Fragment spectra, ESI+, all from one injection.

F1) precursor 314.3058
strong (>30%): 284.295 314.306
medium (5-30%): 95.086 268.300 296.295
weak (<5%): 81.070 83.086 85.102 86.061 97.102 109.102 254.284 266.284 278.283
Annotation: The ion is C19H40NO2+. Confidence 1.00. tR 578 s.
Annotated peaks: 314.306 = precursor; 296.295 = C19H38NO+; 284.295 = C18H38NO+; 268.300 = C18H38N+; 266.284 = C18H36N+; 254.284 = C17H36N+; 109.102 = C8H13+; 97.102 = C7H13+; 95.086 = C7H11+; 86.061 = C4H8NO+; 85.102 = C6H13+; 83.086 = C6H11+; 81.070 = C6H9+
Candidates for C19H39NO2 [M+H]+, with the chance of each: 2-amino-1-hydroxynonadecan-3-one, CCCCCCCCCCCCCCCCC(=O)C(N)CO (0.21); something else (0.79)

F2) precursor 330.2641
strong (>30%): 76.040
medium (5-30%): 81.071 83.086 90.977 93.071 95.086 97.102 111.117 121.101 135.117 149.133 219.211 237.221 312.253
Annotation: 3-hydroxyhexadecanoyl glycine, C18H35NO4, [M+H]+, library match (level 2). SMILES C(CCC)CCCCCCCCCC(O)CC(=O)NCC(=O)O Chain isomers are possible. Belongs to Organic acids and derivatives / Carboxylic acids and derivatives. tR 579 s.
Annotated peaks: 312.253 = C18H34NO3+; 237.221 = C16H29O+; 219.211 = C16H27+; 149.133 = C11H17+; 135.117 = C10H15+; 121.101 = C9H13+; 111.117 = C8H15+; 97.102 = C7H13+; 95.086 = C7H11+; 93.071 = C7H9+; 83.086 = C6H11+; 81.071 = C6H9+; 76.040 = C2H6NO2+

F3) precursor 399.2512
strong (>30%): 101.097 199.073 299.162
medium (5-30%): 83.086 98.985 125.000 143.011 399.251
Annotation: Level 2: Tri(butoxyethyl)phosphate | C18H39O7P | [M+H]+ | CCCCOCCOP(=O)(OCCOCCCC)OCCOCCCC Isomers are not excluded. Class: Organic acids and derivatives > Organic phosphoric acids and derivatives. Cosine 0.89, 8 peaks. tR 579 s.
Annotated peaks: 399.251 = precursor; 299.162 = C12H28O6P+ (*OP(=O)(OCCOCCCC)OCCOCCCC); 199.073 = C6H16O5P+; 143.011 = C2H8O5P+; 125.000 = C2H6O4P+; 101.097 = C6H13O+ (*CCOCCCC); 98.985 = H4O4P+; 83.086 = C6H11+

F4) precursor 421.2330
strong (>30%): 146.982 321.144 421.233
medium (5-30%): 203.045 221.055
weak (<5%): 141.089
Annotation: Likely formula C18H39O7P ([M+Na]+, ion C18H39NaO7P+). Class: Organic phosphoric acids and derivatives. Confidence 1.00. tR 580 s.
Annotated peaks: 421.233 = precursor; 321.144 = C12H27NaO6P+; 221.055 = C6H15NaO5P+; 203.045 = C6H13NaO4P+; 146.982 = C2H5NaO4P+; 141.089 = C6H14NaO2+
Candidates for C18H39O7P [M+Na]+, with the chance of each: Tri(butoxyethyl)phosphate, CCCCOCCOP(=O)(OCCOCCCC)OCCOCCCC (0.17); something else (0.83)

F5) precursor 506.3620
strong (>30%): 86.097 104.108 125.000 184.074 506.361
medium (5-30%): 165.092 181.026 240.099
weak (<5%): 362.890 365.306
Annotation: Lipid LPC O-18:2 (C26H52NO6P, [M+H]+); chains and positions are not fixed. Confidence 0.92. tR 580 s.
Annotated peaks: 506.361 = precursor; 365.306 = C23H41O3+; 184.074 = C5H15NO4P+; 181.026 = C5H10O5P+; 165.092 = C10H13O2+; 125.000 = C2H6O4P+; 104.108 = C5H14NO+; 86.097 = C5H12N+

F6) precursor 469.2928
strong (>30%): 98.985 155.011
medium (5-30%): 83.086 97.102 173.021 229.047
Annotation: Lipid LPG O-16:1 (C22H45O8P, [M+H]+); chains and positions are not fixed. Confidence 0.92. tR 587 s.
Annotated peaks: 229.047 = C6H14O7P+; 173.021 = C3H10O6P+; 155.011 = C3H8O5P+; 98.985 = H4O4P+; 97.102 = C7H13+; 83.086 = C6H11+

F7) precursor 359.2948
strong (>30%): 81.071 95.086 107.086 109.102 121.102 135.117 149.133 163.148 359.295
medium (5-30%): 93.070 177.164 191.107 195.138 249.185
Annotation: Level 2: Lithocholic acid | C24H40O3 | [M+H-H2O]+ | CC(CCC(=O)O)C1CCC2C3CCC4CC(O)CCC4(C)C3CCC12C No standard was run, so an isomer is possible. tR 590 s.
Annotated peaks: 359.295 = precursor; 249.185 = C16H25O2+; 195.138 = C12H19O2+; 177.164 = C13H21+; 163.148 = C12H19+; 149.133 = C11H17+; 135.117 = C10H15+; 121.102 = C9H13+; 109.102 = C8H13+; 107.086 = C8H11+; 95.086 = C7H11+; 93.070 = C7H9+; 81.071 = C6H9+

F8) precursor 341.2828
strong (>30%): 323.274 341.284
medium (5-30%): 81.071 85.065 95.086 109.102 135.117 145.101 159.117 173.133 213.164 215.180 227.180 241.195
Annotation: The ion is C24H37O+. Class: Steroids and steroid derivatives. Confidence 1.00. tR 590 s.
Annotated peaks: 341.284 = precursor; 323.274 = C24H35+; 241.195 = C18H25+; 227.180 = C17H23+; 215.180 = C16H23+; 213.164 = C16H21+; 173.133 = C13H17+; 159.117 = C12H15+; 145.101 = C11H13+; 135.117 = C10H15+; 109.102 = C8H13+; 95.086 = C7H11+; 85.065 = C5H9O+; 81.071 = C6H9+

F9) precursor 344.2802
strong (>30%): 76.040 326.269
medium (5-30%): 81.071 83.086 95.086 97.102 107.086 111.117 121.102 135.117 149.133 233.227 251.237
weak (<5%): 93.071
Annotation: The ion is C19H38NO4+. Class: Carboxylic acids and derivatives. Confidence 1.00. tR 590 s.
Annotated peaks: 326.269 = C19H36NO3+; 251.237 = C17H31O+; 233.227 = C17H29+; 149.133 = C11H17+; 135.117 = C10H15+; 121.102 = C9H13+; 111.117 = C8H15+; 107.086 = C8H11+; 97.102 = C7H13+; 95.086 = C7H11+; 93.071 = C7H9+; 83.086 = C6H11+; 81.071 = C6H9+; 76.040 = C2H6NO2+

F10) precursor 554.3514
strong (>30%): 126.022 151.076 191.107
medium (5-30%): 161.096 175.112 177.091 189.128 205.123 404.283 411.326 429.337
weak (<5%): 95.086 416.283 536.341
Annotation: Likely formula C30H51NO6S ([M+H]+, ion C30H52NO6S+). Confidence 0.96. tR 591 s.
Annotated peaks: 536.341 = C30H50NO5S+; 429.337 = C28H45O3+; 416.283 = C22H42NO4S+; 411.326 = C28H43O2+; 404.283 = C21H42NO4S+; 205.123 = C13H17O2+; 191.107 = C12H15O2+; 189.128 = C13H17O+; 177.091 = C11H13O2+; 175.112 = C12H15O+; 161.096 = C11H13O+; 151.076 = C9H11O2+; 126.022 = C2H8NO3S+; 95.086 = C7H11+
Candidates for C30H51NO6S [M+H]+, with the chance of each: Cc1c(O)cc2c(c1C)OC(C)(CCCC(C)CCCC(C)CCCC(C)C(=O)NCCS(=O)(=O)O)CC2 (in silico) (0.20); something else (0.80)

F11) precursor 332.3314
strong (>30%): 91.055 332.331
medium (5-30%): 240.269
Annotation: Benzyl-dimethyl-tetradecylammonium, CCCCCCCCCCCCCC[N+](C)(C)Cc1ccccc1 or a close isomer (C23H42N, [M]+). Class: Benzene and substituted derivatives. Confidence 0.97. tR 592 s.
Annotated peaks: 332.331 = precursor; 240.269 = C16H34N+; 91.055 = C7H7+
Candidates for C23H42N [M]+, with the chance of each: Benzyl-dimethyl-tetradecylammonium, CCCCCCCCCCCCCC[N+](C)(C)Cc1ccccc1 (0.97); something else (0.03)

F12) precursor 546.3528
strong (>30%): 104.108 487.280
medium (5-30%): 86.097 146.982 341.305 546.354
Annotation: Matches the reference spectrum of LPC 18:0: C26H54NO7P, ion [M+Na]+. The spectrum gives chain length, not branching or attachment site. (lysophosphatidylcholine). tR 592 s.
Annotated peaks: 546.354 = precursor; 487.280 = C23H45NaO7P+; 341.305 = C21H41O3+; 146.982 = C2H5NaO4P+; 104.108 = C5H14NO+; 86.097 = C5H12N+

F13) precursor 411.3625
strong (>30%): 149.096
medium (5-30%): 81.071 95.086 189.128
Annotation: The ion is C29H47O+. Class: Prenol lipids. Confidence 0.92. tR 595 s.
Annotated peaks: 189.128 = C13H17O+; 149.096 = C10H13O+; 95.086 = C7H11+; 81.071 = C6H9+

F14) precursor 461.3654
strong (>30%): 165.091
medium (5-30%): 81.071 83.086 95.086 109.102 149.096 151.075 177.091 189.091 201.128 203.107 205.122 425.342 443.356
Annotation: The ion is C29H49O4+. Confidence 0.99. tR 595 s.
Annotated peaks: 425.342 = C29H45O2+; 205.122 = C13H17O2+; 203.107 = C13H15O2+; 201.128 = C14H17O+; 189.091 = C12H13O2+; 177.091 = C11H13O2+; 165.091 = C10H13O2+; 151.075 = C9H11O2+; 149.096 = C10H13O+; 109.102 = C8H13+; 95.086 = C7H11+; 83.086 = C6H11+; 81.071 = C6H9+
Candidates for C29H48O4 [M+H]+, with the chance of each: 13'-carboxy-alpha-tocopherol, Cc1c(C)c2c(c(C)c1O)CCC(C)(CCCC(C)CCCC(C)CCCC(C)C(=O)O)O2 (0.18); Cc1c(O)cc2c(c1C)OC(C)(CCCC(C)C(CCC(C)CCCC(C)C)C(=O)O)CC2 (0.07); something else (0.75)

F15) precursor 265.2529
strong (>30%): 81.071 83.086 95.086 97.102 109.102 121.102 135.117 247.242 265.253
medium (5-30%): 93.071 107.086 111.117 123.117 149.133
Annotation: The ion is C18H33O+. Class: Fatty Acyls. Confidence 1.00. tR 597 s.
Annotated peaks: 265.253 = precursor; 247.242 = C18H31+; 149.133 = C11H17+; 135.117 = C10H15+; 123.117 = C9H15+; 121.102 = C9H13+; 111.117 = C8H15+; 109.102 = C8H13+; 107.086 = C8H11+; 97.102 = C7H13+; 95.086 = C7H11+; 93.071 = C7H9+; 83.086 = C6H11+; 81.071 = C6H9+

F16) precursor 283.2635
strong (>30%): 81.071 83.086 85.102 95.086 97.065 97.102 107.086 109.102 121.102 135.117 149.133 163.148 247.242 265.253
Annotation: The ion is C18H35O2+. Confidence 1.00. tR 598 s.
Annotated peaks: 265.253 = C18H33O+; 247.242 = C18H31+; 149.133 = C11H17+; 135.117 = C10H15+; 121.102 = C9H13+; 109.102 = C8H13+; 107.086 = C8H11+; 97.102 = C7H13+; 97.065 = C6H9O+; 95.086 = C7H11+; 85.102 = C6H13+; 83.086 = C6H11+; 81.071 = C6H9+

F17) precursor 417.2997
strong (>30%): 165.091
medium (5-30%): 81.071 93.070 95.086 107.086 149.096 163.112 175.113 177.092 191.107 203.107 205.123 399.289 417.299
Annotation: The ion is C26H41O4+. Class: Prenol lipids. Confidence 1.00. tR 598 s.
Annotated peaks: 417.299 = precursor; 399.289 = C26H39O3+; 205.123 = C13H17O2+; 203.107 = C13H15O2+; 191.107 = C12H15O2+; 177.092 = C11H13O2+; 175.113 = C12H15O+; 165.091 = C10H13O2+; 163.112 = C11H15O+; 149.096 = C10H13O+; 107.086 = C8H11+; 95.086 = C7H11+; 93.070 = C7H9+; 81.071 = C6H9+

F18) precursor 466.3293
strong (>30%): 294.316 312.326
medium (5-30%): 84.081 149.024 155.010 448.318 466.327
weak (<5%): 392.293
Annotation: Likely formula C23H48NO6P ([M+H]+, ion C23H49NO6P+). Class: Glycerophospholipids. Confidence 0.96. tR 601 s.
Annotated peaks: 466.327 = precursor; 392.293 = C20H43NO4P+; 312.326 = C20H42NO+; 294.316 = C20H40N+; 155.010 = C3H8O5P+; 149.024 = C8H5O3+; 84.081 = C5H10N+

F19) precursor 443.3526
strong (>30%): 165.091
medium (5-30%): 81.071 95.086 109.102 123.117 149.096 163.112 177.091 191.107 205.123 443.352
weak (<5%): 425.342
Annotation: The ion is C29H47O3+. Class: Prenol lipids. Confidence 1.00. tR 601 s.
Annotated peaks: 443.352 = precursor; 425.342 = C29H45O2+; 205.123 = C13H17O2+; 191.107 = C12H15O2+; 177.091 = C11H13O2+; 165.091 = C10H13O2+; 163.112 = C11H15O+; 149.096 = C10H13O+; 123.117 = C9H15+; 109.102 = C8H13+; 95.086 = C7H11+; 81.071 = C6H9+

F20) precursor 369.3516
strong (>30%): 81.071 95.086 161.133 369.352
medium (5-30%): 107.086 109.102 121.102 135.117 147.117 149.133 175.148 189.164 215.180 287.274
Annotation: The ion is C27H45+. Class: Steroids and steroid derivatives. Confidence 1.00. tR 606 s.
Annotated peaks: 369.352 = precursor; 287.274 = C21H35+; 215.180 = C16H23+; 189.164 = C14H21+; 175.148 = C13H19+; 161.133 = C12H17+; 149.133 = C11H17+; 147.117 = C11H15+; 135.117 = C10H15+; 121.102 = C9H13+; 109.102 = C8H13+; 107.086 = C8H11+; 95.086 = C7H11+; 81.071 = C6H9+

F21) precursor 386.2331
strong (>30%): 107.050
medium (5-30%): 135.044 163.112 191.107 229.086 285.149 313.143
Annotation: Likely formula C23H28O4 ([M+NH4]+, ion C23H32NO4+). Class: Benzene and substituted derivatives. Confidence 0.91. tR 609 s.
Annotated peaks: 285.149 = C18H21O3+; 229.086 = C14H13O3+; 191.107 = C12H15O2+; 163.112 = C11H15O+; 135.044 = C8H7O2+; 107.050 = C7H7O+
Candidates for C23H28O4 [M+NH4]+, with the chance of each: CC(C)(C)c1cc(C=O)cc(Cc2cc(C=O)cc(C(C)(C)C)c2O)c1O (0.12); CC(C)(C)c1cc(Cc2ccc(OC=O)c(C(C)(C)C)c2)ccc1OC=O (in silico) (0.03); something else (0.85)

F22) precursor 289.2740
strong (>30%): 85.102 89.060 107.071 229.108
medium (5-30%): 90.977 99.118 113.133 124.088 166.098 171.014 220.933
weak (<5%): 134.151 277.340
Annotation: Likely formula C17H36O3 ([M+H]+, ion C17H37O3+). Class: Organooxygen compounds. Confidence 0.95. tR 610 s.
Annotated peaks: 113.133 = C8H17+; 107.071 = C4H11O3+; 99.118 = C7H15+; 85.102 = C6H13+
Candidates for C17H36O3 [M+H]+, with the chance of each: 2-(2-tridecoxyethoxy)ethanol, CCCCCCCCCCCCCOCCOCCO (0.39); 2-[2-(11-methyldodecoxy)ethoxy]ethanol, CC(C)CCCCCCCCCCOCCOCCO (0.04); CCC(C)CCCCCCCCCOCCOCCO (in silico) (0.03); something else (0.54)

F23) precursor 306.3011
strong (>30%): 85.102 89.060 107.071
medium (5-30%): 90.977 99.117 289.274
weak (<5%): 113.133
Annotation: Likely formula C17H36O3 ([M+NH4]+, ion C17H40NO3+). Class: Organooxygen compounds. Confidence 0.94. tR 612 s.
Annotated peaks: 289.274 = C17H37O3+; 113.133 = C8H17+; 107.071 = C4H11O3+; 99.117 = C7H15+; 85.102 = C6H13+
Candidates for C17H36O3 [M+NH4]+, with the chance of each: 2-(2-tridecoxyethoxy)ethanol, CCCCCCCCCCCCCOCCOCCO (0.16); 2-[2-(11-methyldodecoxy)ethoxy]ethanol, CC(C)CCCCCCCCCCOCCOCCO (0.08); CCC(C)CCCCCCCCCOCCOCCO (in silico) (0.03); something else (0.73)

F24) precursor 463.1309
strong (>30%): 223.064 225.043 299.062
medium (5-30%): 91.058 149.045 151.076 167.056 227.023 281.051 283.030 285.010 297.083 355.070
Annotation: The ion is C23H22F3N2O3S+. Confidence 0.92. tR 615 s.
Annotated peaks: 355.070 = C19H10F3N2O2+; 299.062 = C16H13NO3S+•; 283.030 = C15H9NO3S+•; 151.076 = C9H11O2+; 91.058 = C4H11S+

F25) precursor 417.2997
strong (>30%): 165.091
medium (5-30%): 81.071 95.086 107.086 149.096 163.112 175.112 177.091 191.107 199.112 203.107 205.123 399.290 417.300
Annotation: The ion is C26H41O4+. Class: Prenol lipids. Confidence 1.00. tR 619 s.
Annotated peaks: 417.300 = precursor; 399.290 = C26H39O3+; 205.123 = C13H17O2+; 203.107 = C13H15O2+; 199.112 = C14H15O+; 191.107 = C12H15O2+; 177.091 = C11H13O2+; 175.112 = C12H15O+; 165.091 = C10H13O2+; 163.112 = C11H15O+; 149.096 = C10H13O+; 107.086 = C8H11+; 95.086 = C7H11+; 81.071 = C6H9+

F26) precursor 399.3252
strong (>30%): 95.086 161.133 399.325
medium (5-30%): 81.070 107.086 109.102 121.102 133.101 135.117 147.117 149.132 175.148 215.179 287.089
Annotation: Likely formula C27H46O4 ([M+H-2H2O]+, ion C27H43O2+). Class: Steroids and steroid derivatives. Confidence 0.74. tR 620 s.
Annotated peaks: 399.325 = precursor; 215.179 = C16H23+; 175.148 = C13H19+; 161.133 = C12H17+; 149.132 = C11H17+; 147.117 = C11H15+; 135.117 = C10H15+; 133.101 = C10H13+; 121.102 = C9H13+; 109.102 = C8H13+; 107.086 = C8H11+; 95.086 = C7H11+; 81.070 = C6H9+
Candidates, with the chance of each: 3beta,7beta-Dihydroxy-5beta-cholestan-26-oic acid, CC(CCCC(C)C1CCC2C3C(O)CC4CC(O)CCC4(C)C3CCC12C)C(=O)O as [M+H-2H2O]+ (0.11); 3-hydroxy-5-cholestenoic acid, CC(CCCC(C)C1CCC2C3CC=C4CC(O)CCC4(C)C3CCC12C)C(=O)O as [M+H-H2O]+ (0.11); something else (0.78)

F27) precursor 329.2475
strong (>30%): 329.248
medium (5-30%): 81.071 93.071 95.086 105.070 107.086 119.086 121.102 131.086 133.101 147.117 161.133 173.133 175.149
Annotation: The ion is C22H33O2+. Confidence 1.00. tR 621 s.
Annotated peaks: 329.248 = precursor; 175.149 = C13H19+; 173.133 = C13H17+; 161.133 = C12H17+; 147.117 = C11H15+; 133.101 = C10H13+; 131.086 = C10H11+; 121.102 = C9H13+; 119.086 = C9H11+; 107.086 = C8H11+; 105.070 = C8H9+; 95.086 = C7H11+; 93.071 = C7H9+; 81.071 = C6H9+

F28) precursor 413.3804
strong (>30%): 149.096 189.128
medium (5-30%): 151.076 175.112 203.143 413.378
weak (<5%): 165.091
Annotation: alpha-Tocopherol, Cc1c(C)c2c(c(C)c1O)CCC(C)(CCCC(C)CCCC(C)CCCC(C)C)O2 or a close isomer (C29H50O2, [M+H-H2O]+). Confidence 0.92. tR 624 s.
Annotated peaks: 413.378 = precursor; 203.143 = C14H19O+; 189.128 = C13H17O+; 175.112 = C12H15O+; 149.096 = C10H13O+
Candidates for C29H50O2 [M+H-H2O]+, with the chance of each: alpha-Tocopherol, Cc1c(C)c2c(c(C)c1O)CCC(C)(CCCC(C)CCCC(C)CCCC(C)C)O2 (0.92); something else (0.08)

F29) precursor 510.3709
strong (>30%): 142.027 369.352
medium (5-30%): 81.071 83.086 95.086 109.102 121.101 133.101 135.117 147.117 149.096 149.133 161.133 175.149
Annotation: C29H52NO4P, [M+H]+, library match (level 2). SMILES CC(C)CCCC(C)C1CCC2C3CC=C4CC(OP(=O)(O)OCCN)CCC4(C)C3CCC12C No standard was run, so an isomer is possible. tR 625 s.
Annotated peaks: 369.352 = C27H45+ (*C1CCC2(C)C(=CCC3C2CCC2(C)C(C(C)CCCC(C)C)CCC32)C1); 175.149 = C13H19+; 161.133 = C12H17+; 149.133 = C11H17+; 147.117 = C11H15+; 142.027 = C2H9NO4P+; 135.117 = C10H15+; 133.101 = C10H13+; 121.101 = C9H13+; 109.102 = C8H13+; 95.086 = C7H11+; 83.086 = C6H11+; 81.071 = C6H9+

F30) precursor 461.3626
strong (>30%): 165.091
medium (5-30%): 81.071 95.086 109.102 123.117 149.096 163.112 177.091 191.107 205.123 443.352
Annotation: The ion is C29H49O4+. Class: Prenol lipids. Confidence 1.00. tR 627 s.
Annotated peaks: 443.352 = C29H47O3+; 205.123 = C13H17O2+; 191.107 = C12H15O2+; 177.091 = C11H13O2+; 165.091 = C10H13O2+; 163.112 = C11H15O+; 149.096 = C10H13O+; 123.117 = C9H15+; 109.102 = C8H13+; 95.086 = C7H11+; 81.071 = C6H9+

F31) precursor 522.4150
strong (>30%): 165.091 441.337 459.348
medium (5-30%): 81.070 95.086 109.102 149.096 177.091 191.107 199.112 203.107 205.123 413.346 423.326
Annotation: Likely formula C31H52O5 ([M+NH4]+, ion C31H56NO5+). Class: Prenol lipids. Confidence 0.92. tR 627 s.
Annotated peaks: 459.348 = C29H47O4+; 441.337 = C29H45O3+; 423.326 = C29H43O2+; 205.123 = C13H17O2+; 203.107 = C13H15O2+; 199.112 = C14H15O+; 191.107 = C12H15O2+; 177.091 = C11H13O2+; 165.091 = C10H13O2+; 149.096 = C10H13O+; 109.102 = C8H13+; 95.086 = C7H11+; 81.070 = C6H9+

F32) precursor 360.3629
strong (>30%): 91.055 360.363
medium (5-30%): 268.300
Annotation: Cetalkonium, CCCCCCCCCCCCCCCC[N+](C)(C)Cc1ccccc1 or a close isomer (C25H46N, [M]+). Class: Benzene and substituted derivatives. Confidence 0.97. tR 628 s.
Annotated peaks: 360.363 = precursor; 268.300 = C18H38N+; 91.055 = C7H7+
Candidates for C25H46N [M]+, with the chance of each: Cetalkonium, CCCCCCCCCCCCCCCC[N+](C)(C)Cc1ccccc1 (0.97); something else (0.03)

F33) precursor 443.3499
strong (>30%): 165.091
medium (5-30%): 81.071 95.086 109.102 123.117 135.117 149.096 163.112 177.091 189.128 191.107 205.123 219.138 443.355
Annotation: The ion is C29H47O3+. Class: Prenol lipids. Confidence 1.00. tR 629 s.
Annotated peaks: 443.355 = precursor; 219.138 = C14H19O2+; 205.123 = C13H17O2+; 191.107 = C12H15O2+; 189.128 = C13H17O+; 177.091 = C11H13O2+; 165.091 = C10H13O2+; 163.112 = C11H15O+; 149.096 = C10H13O+; 135.117 = C10H15+; 123.117 = C9H15+; 109.102 = C8H13+; 95.086 = C7H11+; 81.071 = C6H9+
Candidates, with the chance of each: 13'-carboxy-alpha-tocopherol, Cc1c(C)c2c(c(C)c1O)CCC(C)(CCCC(C)CCCC(C)CCCC(C)C(=O)O)O2 as [M+H-H2O]+ (0.09); CC(C=O)=CCCC(C)CCCC(C)CCCC1(C)CCc2c(C)c(O)c(C)c(C)c2O1 as [M+H]+ (in silico) (0.03); something else (0.88)

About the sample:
Organism or sample type: Mus musculus
MS platform: Q Exactive
Extract: methanol-water (4:1)
Method: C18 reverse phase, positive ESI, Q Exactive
Health: healthy
Material: feces
Study: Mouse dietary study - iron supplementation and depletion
